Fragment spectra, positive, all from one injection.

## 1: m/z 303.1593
303.159  100 <C18H23O4+ precursor>
285.149  96 <C18H21O3+ (H2O lost)>
257.154  8 <C17H21O2+ (CH2O2 lost)>
Result: Likely formula C18H22O4 ([M+H]+, ion C18H23O4+). Confidence 0.75. Observed at 17.4 min.
Chance of each structure for C18H22O4 [M+H]+: 0.05 CC1(C)CCCC2(C)c3cc(O)c(C(=O)O)cc3C(=O)CC12 (in silico); 0.05 Compound3 from S.guyanensis, CC1(C)C(=O)CCC2(C)c3cc(O)c(C(=O)O)cc3CCC12; 0.04 CC1=C2C=C3CCC4C(C)(C)OC(=O)C4(C)C3CC2OC1=O; 0.03 CC1=CC2c3c(cc(C)c(C(=O)O)c3O)OC(C)(C)C2CC1; 0.83 none of these

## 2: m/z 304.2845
304.285  100 <C17H38NO3+ precursor>
256.264  29 <C16H34NO+ (CH4O2 lost)>
122.081  10 <C4H12NO3+ (C13H26 lost)>
74.060  8 <C3H8NO+>
58.065  4 <C3H8N+>
56.050  4 <C3H6N+>
118.086  3 <C5H12NO2+ (C12H26O lost)>
286.274  2 <C17H36NO2+ (H2O lost)>
57.070  2 <C4H9+>
88.076  2 <C4H10NO+>
Result: Ion formula C17H38NO3+; adduct and structure open. Class: Organonitrogen compounds. Confidence 0.98. Observed at 17.9 min.

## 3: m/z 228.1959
95.086  100 <C7H11+ (C6H15NO2 lost)>
109.101  66 <C8H13+ (C5H13NO2 lost)>
175.148  63 <C13H19+ (2 H2O + NH3 lost)>
83.086  48 <C6H11+ (C7H15NO2 lost)>
81.070  43 <C6H9+ (C7H17NO2 lost)>
210.186  36 <C13H24NO+ (H2O lost)>
97.101  32 <C7H13+ (C6H13NO2 lost)>
69.070  25 <C5H9+ (C8H17NO2 lost)>
193.159  25 <C13H21O+ (H2O + NH3 lost)>
67.054  22 <C5H7+ (C8H19NO2 lost)>
Result: Ion formula C13H26NO2+; adduct and structure open. Class: Fatty Acyls. Confidence 1.00. Observed at 17.1 min.

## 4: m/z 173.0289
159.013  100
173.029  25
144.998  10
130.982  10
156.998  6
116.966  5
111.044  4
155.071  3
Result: Unassigned. Observed at 18.7 min.

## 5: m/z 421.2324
146.982  100 <C2H5NaO4P+>
421.233  94 <C18H39NaO7P+ precursor>
321.144  92 <C12H27NaO6P+ (C6H12O lost)>
221.055  36 <C6H15NaO5P+>
203.045  22 <C6H13NaO4P+>
141.089  5 <C6H14NaO2+>
Result: Likely formula C18H39O7P ([M+Na]+, ion C18H39NaO7P+). Class: Organic phosphoric acids and derivatives. Confidence 1.00. Observed at 19.3 min.
Chance of each structure for C18H39O7P [M+Na]+: 0.17 Tri(butoxyethyl)phosphate, CCCCOCCOP(=O)(OCCOCCCC)OCCOCCCC; 0.83 none of these

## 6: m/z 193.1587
193.159  100 <C13H21O+ precursor>
175.148  59 <C13H19+ (H2O lost)>
133.101  20 <C10H13+ (C3H8O lost)>
95.086  20 <C7H11+ (C6H10O lost)>
81.070  14 <C6H9+ (C7H12O lost)>
119.086  14 <C9H11+ (C4H10O lost)>
109.101  13 <C8H13+ (C5H8O lost)>
149.133  12 <C11H17+ (C2H4O lost)>
147.117  12 <C11H15+ (C2H6O lost)>
107.086  9 <C8H11+ (C5H10O lost)>
Result: Ion formula C13H21O+; adduct and structure open. Confidence 1.00. Observed at 17.0 min.

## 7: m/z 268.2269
113.096  100 <C7H13O+ (C9H17NO lost)>
125.096  76 <C8H13O+ (C8H17NO lost)>
85.101  65 <C6H13+ (C10H17NO2 lost)>
121.101  51 <C9H13+ (C7H17NO2 lost)>
95.086  45 <C7H11+ (C9H19NO2 lost)>
81.070  37 <C6H9+ (C10H21NO2 lost)>
238.253  36
251.201  33 <C16H27O2+ (NH3 lost)>
83.086  31 <C6H11+ (C10H19NO2 lost)>
109.101  28 <C8H13+ (C8H17NO2 lost)>
Result: Ion formula C16H30NO2+; adduct and structure open. Confidence 0.99. Observed at 18.4 min.

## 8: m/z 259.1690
259.169  100 <C17H23O2+ precursor>
241.159  16 <C17H21O+ (H2O lost)>
213.164  2 <C16H21+ (CH2O2 lost)>
199.148  1 <C15H19+ (C2H4O2 lost)>
175.087  1
189.091  1 <C12H13O2+ (C5H10 lost)>
231.138  1 <C15H19O2+ (C2H4 lost)>
129.019  1
133.101  1
157.101  1
Result: Ion formula C17H23O2+; adduct and structure open. Confidence 0.99. Observed at 18.9 min.

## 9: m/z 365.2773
307.272  100 <C17H36N2NaO+ (C2H2O2 lost)>
126.053  85 <C4H9NNaO2+>
262.214  77 <C15H29NNaO+ (C4H9NO2 lost)>
365.278  46 <C19H38N2NaO3+ precursor>
240.232  34 <C15H30NO+ (C4H8NNaO2 lost)>
243.099  4
Result: [M+Na]+ of C19H38N2O3: Lauramidopropyl betaine, CCCCCCCCCCCC(=O)NCCC[N+](C)(C)CC(=O)[O-], or an isomer much like it. Class: Carboxylic acids and derivatives. Confidence 0.94. Observed at 18.9 min.
Chance of each structure for C19H38N2O3 [M+Na]+: 0.94 Lauramidopropyl betaine, CCCCCCCCCCCC(=O)NCCC[N+](C)(C)CC(=O)[O-]; 0.06 none of these

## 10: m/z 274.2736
274.274  100 <C16H36NO2+ precursor>
226.253  25 <C15H32N+ (CH4O2 lost)>
92.071  7
88.076  6 <C4H10NO+ (C12H26O lost)>
256.263  4 <C16H34NO+ (H2O lost)>
56.050  2
57.070  2 <C4H9+>
71.086  1 <C5H11+>
260.136  1
74.060  1
Result: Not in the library, but it fragments like a known compound (CCCCCCCCCCCCNC(C)(C)C(=O)O) offset by +2.0157 = +H2. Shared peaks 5, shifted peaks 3. Ion C16H36NO2+, neutral C16H35NO2. Reads as two more hydrogens (a reduced form). Treat the relationship as a lead only. Observed at 18.0 min.

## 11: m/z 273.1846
227.180  100 <C17H23+ (CH2O2 lost)>
273.185  18 <C18H25O2+ precursor>
157.102  6 <C12H13+ (C6H12O2 lost)>
245.190  4 <C17H25O+ (CO lost)>
255.175  4 <C18H23O+ (H2O lost)>
Result: Ion formula C18H25O2+; adduct and structure open. Confidence 1.00. Observed at 18.6 min.

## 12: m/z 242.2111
242.212  100 <C14H28NO2+ precursor>
210.186  30 <C13H24NO+ (CH4O lost)>
95.086  23 <C7H11+ (C7H17NO2 lost)>
71.049  21 <C4H7O+ (C10H21NO lost)>
175.148  16 <C13H19+ (CH9NO2 lost)>
109.101  16 <C8H13+ (C6H15NO2 lost)>
81.070  16 <C6H9+ (C8H19NO2 lost)>
225.185  14 <C14H25O2+ (NH3 lost)>
83.086  13 <C6H11+ (C8H17NO2 lost)>
93.070  9 <C7H9+ (C7H19NO2 lost)>
Result: Ion formula C14H28NO2+; adduct and structure open. Confidence 1.00. Observed at 17.0 min.

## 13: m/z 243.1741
243.175  100 <C17H23O+ precursor>
213.164  39 <C16H21+ (CH2O lost)>
201.128  18 <C14H17O+ (C3H6 lost)>
187.112  13 <C13H15O+ (C4H8 lost)>
183.117  11 <C14H15+ (C3H8O lost)>
225.164  9 <C17H21+ (H2O lost)>
185.133  6 <C14H17+ (C3H6O lost)>
171.117  6 <C13H15+ (C4H8O lost)>
57.070  5 <C4H9+ (C13H14O lost)>
186.140  5 <C14H18+•>
Result: Ion formula C17H23O+; adduct and structure open. Confidence 1.00. Observed at 18.8 min.

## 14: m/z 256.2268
95.086  100 <C7H11+ (C8H19NO2 lost)>
69.070  78 <C5H9+ (C10H21NO2 lost)>
83.086  77 <C6H11+ (C9H19NO2 lost)>
81.070  73 <C6H9+ (C9H21NO2 lost)>
97.102  69 <C7H13+ (C8H17NO2 lost)>
238.217  47 <C15H28NO+ (H2O lost)>
109.101  46 <C8H13+ (C7H17NO2 lost)>
111.117  42 <C8H15+ (C7H15NO2 lost)>
203.180  38 <C15H23+ (2 H2O + NH3 lost)>
121.101  37 <C9H13+ (C6H17NO2 lost)>
Result: Ion formula C15H30NO2+; adduct and structure open. Confidence 1.00. Observed at 18.3 min.

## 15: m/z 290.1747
244.170  100 <C16H22NO+ (CH2O2 lost)>
290.176  85 <C17H24NO3+ precursor>
154.050  73 <C7H8NO3+ (C10H16 lost)>
149.133  68 <C11H17+ (C6H7NO3 lost)>
196.097  25 <C10H14NO3+ (C7H10 lost)>
137.133  25 <C10H17+ (C7H7NO3 lost)>
123.117  24 <C9H15+ (C8H9NO3 lost)>
95.086  21 <C7H11+ (C10H13NO3 lost)>
108.044  19 <C6H6NO+ (C11H18O2 lost)>
234.113  19 <C13H16NO3+ (C4H8 lost)>
Result: Ion formula C17H24NO3+; adduct and structure open. Confidence 1.00. Observed at 18.3 min.

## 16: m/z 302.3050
92.071  100 <C3H10NO2+>
302.305  94 <C18H40NO2+ precursor>
88.076  16 <C4H10NO+>
71.086  16 <C5H11+>
57.070  15 <C4H9+>
85.101  12 <C6H13+>
56.050  8 <C3H6N+>
74.060  5 <C3H8NO+>
254.284  3
Result: Likely formula C18H39NO2 ([M+H]+, ion C18H40NO2+). Confidence 0.71. Observed at 18.5 min.

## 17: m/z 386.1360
386.136  100 <C22H21NNaO4+ precursor>
272.068  26 <C16H11NNaO2+ (C6H10O2 lost)>
137.057  10 <C6H10NaO2+>
354.120  5
376.169  3
260.960  3
129.045  3
125.914  3
68.909  3
54.039  3
Result: Likely formula C22H21NO4 ([M+Na]+, ion C22H21NNaO4+). This ion alone may not settle the call. Confidence 0.92. Observed at 17.9 min.

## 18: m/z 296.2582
127.112  100 <C8H15O+ (C10H19NO lost)>
57.070  80 <C4H9+>
135.117  53 <C10H15+ (C8H19NO2 lost)>
153.128  48 <C10H17O+ (C8H17NO lost)>
169.122  46 <C10H17O2+ (C8H17N lost)>
279.232  45 <C18H31O2+ (NH3 lost)>
81.070  40 <C6H9+>
109.101  39 <C8H13+ (C10H21NO2 lost)>
95.086  38 <C7H11+>
67.054  26 <C5H7+>
Result: Ion formula C18H34NO2+; adduct and structure open. Confidence 0.99. Observed at 19.6 min.

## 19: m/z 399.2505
57.070  100 <C4H9+>
101.096  77 <C6H13O+>
199.073  56 <C6H16O5P+>
83.086  40 <C6H11+>
55.055  36 <C4H7+>
143.011  22 <C2H8O5P+>
98.984  17 <H4O4P+>
59.049  9 <C3H7O+>
125.000  7 <C2H6O4P+>
367.131  7
Result: Tri(butoxyethyl)phosphate, C18H39O7P, [M+H]+, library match (level 2). SMILES CCCCOCCOP(=O)(OCCOCCCC)OCCOCCCC. Observed at 19.3 min.

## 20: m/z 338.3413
83.086  100 <C6H11+>
97.101  87 <C7H13+>
57.070  58 <C4H9+>
338.342  56 <C22H44NO+ precursor>
69.070  56 <C5H9+>
81.070  51 <C6H9+>
111.117  46 <C8H15+>
95.086  46 <C7H11+>
71.086  44 <C5H11+>
114.092  40 <C6H12NO+>
Result: [M+H]+ of FA 22:1 amide, C22H43NO; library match, given at the level the spectrum supports. Observed at 19.0 min.

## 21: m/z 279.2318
81.070  100 <C6H9+ (C12H22O2 lost)>
95.086  86 <C7H11+ (C11H20O2 lost)>
67.054  66 <C5H7+>
279.232  59 <C18H31O2+ precursor>
121.101  52 <C9H13+ (C9H18O2 lost)>
109.101  50 <C8H13+ (C10H18O2 lost)>
153.128  45 <C10H17O+ (C8H14O lost)>
57.070  45 <C4H9+>
135.117  45 <C10H15+ (C8H16O2 lost)>
69.070  44 <C5H9+>
Result: Ion formula C18H31O2+; adduct and structure open. Class: Fatty Acyls. Confidence 1.00. Observed at 19.5 min.

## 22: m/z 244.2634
244.264  100 <C15H34NO+ precursor>
62.060  27 <C2H8NO+ (C13H26 lost)>
57.070  10 <C4H9+ (C11H25NO lost)>
71.086  8 <C5H11+ (C10H23NO lost)>
85.101  5 <C6H13+ (C9H21NO lost)>
113.035  2
200.067  1
226.254  1 <C15H32N+ (H2O lost)>
182.056  1
Result: Likely formula C15H33NO ([M+H]+, ion C15H34NO+). Confidence 0.97. Observed at 17.8 min.
Chance of each structure for C15H33NO [M+H]+: 0.15 2-(tridecan-2-ylamino)ethanol, CCCCCCCCCCCC(C)NCCO; 0.85 none of these

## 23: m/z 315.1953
187.112  100 <C13H15O+ (C7H12O2 lost)>
315.195  56 <C20H27O3+ precursor>
269.190  11 <C19H25O+ (CH2O2 lost)>
199.112  7 <C14H15O+ (C6H12O2 lost)>
227.143  6 <C16H19O+ (C4H8O2 lost)>
213.128  3 <C15H17O+ (C5H10O2 lost)>
Result: [M+H]+, C20H26O3, C(C)(C)c1ccc2c(c1)C(=O)CC1C(C)(C(=O)O)CCCC21C, 1,4a-dimethyl-9-oxo-7-propan-2-yl-3,4,10,10a-tetrahydro-2H-phenanthrene-1-carboxylic acid [level 2] No standard was run, so an isomer is possible. (Prenol lipids). Observed at 19.4 min.

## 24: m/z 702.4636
131.070  100 <C6H11O3+>
59.049  83 <C3H7O+>
103.075  19 <C5H11O2+>
117.091  11 <C6H13O2+>
175.133  3
Result: Likely formula C33H64O14 ([M+NH4]+, ion C33H68NO14+). Class: Carboxylic acids and derivatives. Confidence 0.91. Observed at 18.6 min.

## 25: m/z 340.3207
340.321  100 <C21H42NO2+ precursor>
97.101  29 <C7H13+>
62.982  24
322.311  22 <C21H40NO+ (H2O lost)>
83.086  21 <C6H11+>
69.070  14 <C5H9+>
111.117  10 <C8H15+>
95.086  9 <C7H11+>
57.070  8 <C4H9+>
81.070  6 <C6H9+>
Result: Ion formula C21H42NO2+; adduct and structure open. Confidence 1.00. Observed at 18.6 min.

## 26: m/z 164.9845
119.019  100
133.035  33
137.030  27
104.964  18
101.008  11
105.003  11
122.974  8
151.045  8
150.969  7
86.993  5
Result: Unassigned. Observed at 18.2 min.

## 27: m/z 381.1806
232.076  100 <C16H10NO+ (C6H15NO3 lost)>
115.076  13 <C6H11O2+>
250.086  12 <C16H12NO2+ (C6H13NO2 lost)>
69.070  5 <C5H9+>
211.041  5
363.196  4
363.160  4
95.086  3
353.180  3
Result: Likely formula C22H21NO4 ([M+NH4]+, ion C22H25N2O4+). Class: Benzene and substituted derivatives. Confidence 0.97. Observed at 17.8 min.
Chance of each structure for C22H21NO4 [M+NH4]+: 0.35 CCC(COC(=O)C(C#N)=C(c1ccccc1)c1ccccc1)CC(=O)O; 0.13 N#CC(C(=O)OCCCCCC(=O)O)=C(c1ccccc1)c1ccccc1 (in silico); 0.52 none of these

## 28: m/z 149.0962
149.096  100 <C10H13O+ precursor>
121.065  82 <C8H9O+ (C2H4 lost)>
121.029  28
93.070  20 <C7H9+ (C3H4O lost)>
121.101  13 <C9H13+ (CO lost)>
107.086  12 <C8H11+ (C2H2O lost)>
109.065  11 <C7H9O+ (C3H4 lost)>
105.034  10 <C7H5O+ (C3H8 lost)>
91.054  7 <C7H7+ (C3H6O lost)>
79.054  6 <C6H7+ (C4H6O lost)>
Result: Ion formula C10H13O+; adduct and structure open. Confidence 1.00. Observed at 18.2 min.

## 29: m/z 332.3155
332.316  100 <C19H42NO3+ precursor>
284.295  29 <C18H38NO+ (CH4O2 lost)>
122.081  11 <C4H12NO3+>
74.060  9 <C3H8NO+>
58.065  5 <C3H8N+>
56.050  4 <C3H6N+>
314.306  3 <C19H40NO2+ (H2O lost)>
71.086  3 <C5H11+>
57.070  3 <C4H9+>
118.086  2 <C5H12NO2+>
Result: Ion formula C19H42NO3+; adduct and structure open. Class: Organonitrogen compounds. Confidence 0.97. Observed at 18.6 min.

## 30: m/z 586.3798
131.070  100 <C6H11O3+>
59.049  75 <C3H7O+>
103.076  19 <C5H11O2+>
117.091  8 <C6H13O2+>
Result: Likely formula C27H52O12 ([M+NH4]+, ion C27H56NO12+). Confidence 0.96. Observed at 17.8 min.

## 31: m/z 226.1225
91.054  100 <C7H7+ (C8H9NO lost)>
181.101  11 <C14H13+ (CH3NO lost)>
226.123  10 <C15H16NO+ precursor>
148.076  8 <C9H10NO+ (C6H6 lost)>
100.112  6
180.175  5
101.116  4
163.148  3
83.086  3
Result: Ion formula C15H16NO+; adduct and structure open. Confidence 1.00. Observed at 17.3 min.

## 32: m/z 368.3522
368.353  100 <C23H46NO2+ precursor>
97.101  26 <C7H13+>
83.086  26 <C6H11+>
350.342  24 <C23H44NO+ (H2O lost)>
69.070  19 <C5H9+>
111.117  14 <C8H15+>
57.070  7 <C4H9+>
109.101  6 <C8H13+>
71.086  6 <C5H11+>
81.070  6 <C6H9+>
Result: Ion formula C23H46NO2+; adduct and structure open. Class: Fatty Acyls. Confidence 0.99. Observed at 19.0 min.

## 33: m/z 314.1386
314.139  100 <C18H20NO4+ precursor>
166.123  77 <C10H16NO+ (C8H4O3 lost)>
149.024  62 <C8H5O3+ (C10H15NO lost)>
138.092  42 <C8H12NO+ (C10H8O3 lost)>
296.128  39 <C18H18NO3+ (H2O lost)>
268.097  22 <C16H14NO3+ (C2H6O lost)>
285.100  13 <C16H15NO4+•>
240.102  6 <C15H14NO2+ (C3H6O2 lost)>
267.089  4
286.107  3 <C16H16NO4+ (C2H4 lost)>
Result: [M+H]+, C18H19NO4, CCN(CC)c1ccc(C(=O)c2ccccc2C(=O)O)c(O)c1, 2-[4-(Diethylamino)-2-hydroxybenzoyl]benzoic acid [level 2]. Observed at 17.5 min.

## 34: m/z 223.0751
167.086  100 <C13H11+ (C2O2 lost)>
195.081  77 <C14H11O+ (CO lost)>
223.076  38 <C15H11O2+ precursor>
177.070  10 <C14H9+ (CH2O2 lost)>
205.076  8
179.086  7 <C14H11+ (CO2 lost)>
178.078  6
145.029  5 <C9H5O2+ (C6H6 lost)>
165.070  4
194.073  3
Result: Ion formula C15H11O2+; adduct and structure open. Confidence 1.00. Observed at 18.3 min.

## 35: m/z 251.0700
195.081  100 <C14H11O+ (C2O2 lost)>
223.075  99 <C15H11O2+ (CO lost)>
167.086  88 <C13H11+ (C3O3 lost)>
179.086  24 <C14H11+ (C2O3 lost)>
233.060  15 <C16H9O2+ (H2O lost)>
195.102  15
205.065  9 <C15H9O+ (CH2O2 lost)>
178.078  8
57.070  7
145.029  6
Result: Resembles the [M+H]+ spectrum of 1-Hydroxyanthraquinone (O=C1c2ccccc2C(=O)c2c(O)cccc21, m/z 225.0546); the precursor differs by +C2H2. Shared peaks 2, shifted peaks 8. Likely C16H10O3, observed as [M+H]+. Treat the relationship as a lead only. Observed at 18.3 min.

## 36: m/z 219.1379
119.086  100 <C9H11+ (C5H8O2 lost)>
173.133  81 <C13H17+ (CH2O2 lost)>
219.138  51 <C14H19O2+ precursor>
135.081  41 <C9H11O+ (C5H8O lost)>
141.001  23
94.065  12
145.101  12 <C11H13+ (C3H6O2 lost)>
95.049  11 <C6H7O+ (C8H12O lost)>
159.117  11 <C12H15+ (C2H4O2 lost)>
201.128  10 <C14H17O+ (H2O lost)>
Result: Ion formula C14H19O2+; adduct and structure open. Confidence 1.00. Observed at 17.8 min.

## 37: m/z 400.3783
311.295  100 <C20H39O2+ (C4H11NO lost)>
57.070  31 <C4H9+>
101.096  21 <C6H13O+>
199.073  16
83.086  11 <C6H11+>
55.055  10 <C4H7+>
400.378  10 <C24H50NO3+ precursor>
58.073  9
102.100  8
200.077  8
Result: Ion formula C24H50NO3+; adduct and structure open. Confidence 0.98. Observed at 19.4 min.
Chance of each structure for C24H50NO3 [M]+: 0.18 2-hydroxyethyl-dimethyl-(2-octadecanoyloxyethyl)azanium, CCCCCCCCCCCCCCCCCC(=O)OCC[N+](C)(C)CCO; 0.82 none of these

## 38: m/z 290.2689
290.269  100 <C16H36NO3+ precursor>
242.248  30 <C15H32NO+ (CH4O2 lost)>
122.081  10 <C4H12NO3+ (C12H24 lost)>
74.060  7 <C3H8NO+>
58.065  4 <C3H8N+>
118.086  3 <C5H12NO2+ (C11H24O lost)>
56.050  3 <C3H6N+>
272.258  3 <C16H34NO2+ (H2O lost)>
57.070  2 <C4H9+>
88.076  2 <C4H10NO+>
Result: Likely formula C16H35NO3 ([M+H]+, ion C16H36NO3+). Confidence 0.90. Observed at 17.5 min.
Chance of each structure for C16H35NO3 [M+H]+: 0.49 N,N-bis(2-hydroxyethyl)dodecan-1-amine oxide, CCCCCCCCCCCC[N+]([O-])(CCO)CCO; 0.51 none of these

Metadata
Instrument: Q Exactive HF
Preparation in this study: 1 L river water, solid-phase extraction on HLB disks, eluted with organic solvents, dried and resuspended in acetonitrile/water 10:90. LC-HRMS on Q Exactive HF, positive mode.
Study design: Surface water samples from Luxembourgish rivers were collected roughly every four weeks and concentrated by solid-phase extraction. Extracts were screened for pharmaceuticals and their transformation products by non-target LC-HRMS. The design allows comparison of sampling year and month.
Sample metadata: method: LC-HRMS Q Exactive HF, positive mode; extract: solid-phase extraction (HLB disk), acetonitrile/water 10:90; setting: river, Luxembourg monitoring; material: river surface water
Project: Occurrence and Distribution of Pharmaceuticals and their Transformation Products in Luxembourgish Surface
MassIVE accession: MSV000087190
